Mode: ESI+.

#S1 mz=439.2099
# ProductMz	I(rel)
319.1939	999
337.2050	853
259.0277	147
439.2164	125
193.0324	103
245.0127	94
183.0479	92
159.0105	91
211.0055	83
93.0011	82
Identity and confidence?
Not annotated. Retention 455 s.

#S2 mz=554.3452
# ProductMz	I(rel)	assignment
369.3366	999	C23H45O3+ (C3H8NO6P lost)
88.0394	733	C3H6NO2+
106.0501	376	C3H8NO3+
155.0107	349	C3H8O5P+
57.0704	199	C4H9+
60.0449	171	C2H6NO+
71.0859	167	C5H11+
98.9843	138	H4O4P+
95.0857	138	C7H11+
382.3332	83	C23H44NO3+ (C3H9O6P lost)
Which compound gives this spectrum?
Lipid LPS 20:0 (C26H52NO9P, [M+H]+); chains and positions are not fixed. Estimated probability 0.94. Retention 464 s.

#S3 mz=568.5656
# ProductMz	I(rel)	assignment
60.0449	999	C2H6NO+
300.2900	602	C18H38NO2+
282.2803	362	C18H36NO+
86.0966	112	C5H12N+
568.5680	99	C36H74NO3+ (precursor)
312.3282	94
57.0703	68	C4H9+
296.1334	67
129.1124	64
104.9455	56
What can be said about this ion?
Best ion formula, uncertain: C36H74NO3+. Estimated probability 0.67. Retention 455 s.

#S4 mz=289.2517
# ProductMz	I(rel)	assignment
289.2527	999	C20H33O+ (precursor)
271.2422	465	C20H31+ (H2O lost)
121.1013	421	C9H13+ (C11H20O lost)
95.0856	408	C7H11+ (C13H22O lost)
93.0700	396	C7H9+ (C13H24O lost)
81.0701	373	C6H9+
107.0857	311	C8H11+ (C12H22O lost)
67.0546	310	C5H7+
135.1171	282	C10H15+ (C10H18O lost)
109.1013	219	C8H13+ (C12H20O lost)
Which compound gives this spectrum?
Composition C20H33O+; not identified further. Likely class: Fatty Acyls. Estimated probability 1.00. Retention 456 s.

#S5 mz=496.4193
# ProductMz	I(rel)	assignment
89.0599	999
133.0861	608
283.1754	437	C12H27O7+
177.1126	168
184.0735	109
104.1072	103
Identity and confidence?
C26H58NO7+; most likely C26H54O7 as [M+NH4]+. No structure assigned. Likely class: Organooxygen compounds. Estimated probability 0.91. Retention 468 s.
Ranked candidates for C26H54O7 [M+NH4]+: 3,6,9,12,15,18-Hexaoxadotriacontan-1-ol, CCCCCCCCCCCCCCOCCOCCOCCOCCOCCOCCO 0.30; CCCCCCCCCCCCC(C)OCCOCCOCCOCCOCCOCCO (in silico) 0.07; none of these 0.63

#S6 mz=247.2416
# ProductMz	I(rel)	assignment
121.1013	999	C9H13+ (C9H18 lost)
247.2422	771	C18H31+ (precursor)
135.1169	697	C10H15+ (C8H16 lost)
93.0700	403	C7H9+ (C11H22 lost)
107.0856	371	C8H11+ (C10H20 lost)
95.0856	369	C7H11+ (C11H20 lost)
81.0701	349	C6H9+ (C12H22 lost)
149.1326	285	C11H17+ (C7H14 lost)
67.0546	277	C5H7+ (C13H24 lost)
79.0545	272	C6H7+ (C12H24 lost)
Annotation?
Composition C18H31+; not identified further. Estimated probability 1.00. Retention 469 s.

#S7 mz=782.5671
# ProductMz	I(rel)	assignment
184.0735	999
146.9818	311	C2H5NaO4P+
86.0965	190	C5H12N+
Which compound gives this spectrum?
Composition C42H82NNaO8P+; not identified further. Likely class: Glycerophospholipids. Estimated probability 0.95. Retention 463 s.

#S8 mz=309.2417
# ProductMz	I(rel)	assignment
277.2165	999	C18H29O2+ (CH4O lost)
151.1120	666	C10H15O+ (C9H18O2 lost)
81.0702	438	C6H9+
67.0547	366	C5H7+
93.0700	343	C7H9+
69.0703	342	C5H9+
107.0856	341	C8H11+
95.0493	340	C6H7O+
81.0337	271	C5H5O+
79.0545	264	C6H7+
What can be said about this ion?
Composition C19H33O3+; not identified further. Likely class: Fatty Acyls. Estimated probability 1.00. Retention 454 s.

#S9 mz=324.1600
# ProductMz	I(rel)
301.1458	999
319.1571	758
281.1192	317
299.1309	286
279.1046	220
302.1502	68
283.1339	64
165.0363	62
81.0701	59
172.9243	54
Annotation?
Unknown. Retention 454 s.

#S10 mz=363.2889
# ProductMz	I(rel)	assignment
363.2898	999	C23H39O3+ (precursor)
95.0856	653	C7H11+
81.0701	610	C6H9+
67.0546	532	C5H7+
93.0701	332	C7H9+
109.1014	291	C8H13+
121.1013	277	C9H13+
107.0857	220	C8H11+
79.0545	205	C6H7+
69.0704	174	C5H9+
What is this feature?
Composition C23H39O3+; not identified further. Estimated probability 1.00. Retention 456 s.

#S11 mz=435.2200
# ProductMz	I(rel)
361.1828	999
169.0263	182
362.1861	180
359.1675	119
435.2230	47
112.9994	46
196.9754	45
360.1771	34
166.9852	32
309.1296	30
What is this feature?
No annotation. Retention 457 s.

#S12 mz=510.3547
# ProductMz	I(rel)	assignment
369.3376	999	C23H45O3+ (C2H8NO4P lost)
62.0605	290	C2H8NO+
333.1513	177
71.0859	152	C5H11+
57.0704	144	C4H9+
370.3414	136
338.3427	108	C22H44NO+ (C3H9O6P lost)
155.0108	52	C3H8O5P+
88.0395	47	C3H6NO2+
95.0856	42	C7H11+
Best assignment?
lysophosphatidylethanolamine; LPE 20:0; C25H52NO7P; [M+H]+. The spectrum gives chain length, not branching or attachment site. Retention 450 s.

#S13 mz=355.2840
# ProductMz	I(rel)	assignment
81.0701	999	C6H9+
95.0856	921	C7H11+
69.0703	591	C5H9+
109.1013	580	C8H13+
67.0546	551	C5H7+
83.0857	499	C6H11+
263.2370	484	C18H31O+ (C3H8O3 lost)
245.2267	451	C18H29+ (C3H10O4 lost)
121.1013	394	C9H13+
97.1013	378	C7H13+
What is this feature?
C21H39O4+; most likely C21H38O4 as [M+H]+. No structure assigned. Likely class: Fatty Acyls. Estimated probability 0.95. Retention 439 s.

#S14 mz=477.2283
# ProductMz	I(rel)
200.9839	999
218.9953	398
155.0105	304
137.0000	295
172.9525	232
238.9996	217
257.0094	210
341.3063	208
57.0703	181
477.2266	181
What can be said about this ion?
Unknown. Retention 453 s.

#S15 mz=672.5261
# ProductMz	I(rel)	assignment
89.0598	999	C4H9O2+
133.0861	609	C6H13O3+
177.1120	169	C8H17O4+
87.0443	75	C4H7O2+
459.2766	32
Identity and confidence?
C34H74NO11+; most likely C34H70O11 as [M+NH4]+. No structure assigned. Likely class: Organooxygen compounds. Estimated probability 0.91. Retention 461 s.
Ranked candidates for C34H70O11 [M+NH4]+: CCCCCCCCCCCCCCOCCOCCOCCOCCOCCOCCOCCOCCOCCOCCO 0.28; CCCCCCCCCCCCC(C)OCCOCCOCCOCCOCCOCCOCCOCCOCCOCCO (in silico) 0.05; none of these 0.67

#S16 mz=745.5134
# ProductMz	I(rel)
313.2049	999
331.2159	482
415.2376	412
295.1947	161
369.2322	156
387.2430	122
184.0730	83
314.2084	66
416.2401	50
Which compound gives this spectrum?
No annotation. Retention 461 s.

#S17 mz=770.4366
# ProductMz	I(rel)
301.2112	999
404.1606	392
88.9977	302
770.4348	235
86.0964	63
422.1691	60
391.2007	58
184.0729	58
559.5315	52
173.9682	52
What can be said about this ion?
Unassigned. Retention 466 s.

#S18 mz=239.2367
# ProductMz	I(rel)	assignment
57.0704	999	C4H9+ (C12H22O lost)
95.0856	995	C7H11+ (C9H20O lost)
71.0859	731	C5H11+ (C11H20O lost)
81.0701	626	C6H9+ (C10H22O lost)
67.0546	489	C5H7+ (C11H24O lost)
83.0857	426	C6H11+ (C10H20O lost)
109.1013	378	C8H13+ (C8H18O lost)
85.1014	351	C6H13+ (C10H18O lost)
69.0703	301	C5H9+ (C11H22O lost)
97.1013	238	C7H13+ (C9H18O lost)
Identity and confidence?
Composition C16H31O+; not identified further. Likely class: Fatty Acyls. Estimated probability 1.00. Retention 458 s.

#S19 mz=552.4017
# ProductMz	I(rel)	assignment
184.0736	999	C5H15NO4P+
104.1071	904	C5H14NO+
86.0966	173	C5H12N+
552.4037	74	C28H59NO7P+ (precursor)
125.0000	69	C2H6O4P+
60.0812	58	C3H10N+
534.3929	43	C28H57NO6P+ (H2O lost)
Best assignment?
[M+H]+ of LPC 20:0, C28H58NO7P (rule-based lipid annotation). The spectrum gives chain length, not branching or attachment site. Retention 454 s.

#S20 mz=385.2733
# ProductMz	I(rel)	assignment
67.0546	999	C5H7+
385.2746	994	C25H37O3+ (precursor)
91.0543	969	C7H7+
93.0700	942	C7H9+
79.0545	921	C6H7+
81.0701	778	C6H9+
95.0856	609	C7H11+
105.0700	585	C8H9+
119.0857	573	C9H11+
131.0856	564	C10H11+
Identity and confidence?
Composition C25H37O3+; not identified further. Estimated probability 0.99. Retention 437 s.

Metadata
Source: Mus musculus
Acquired on: Q Exactive
Material: ileum
Extract: methanol-water (1:1)
Method: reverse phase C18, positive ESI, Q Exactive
Study: ABX 3D Mouse Plates 1-16
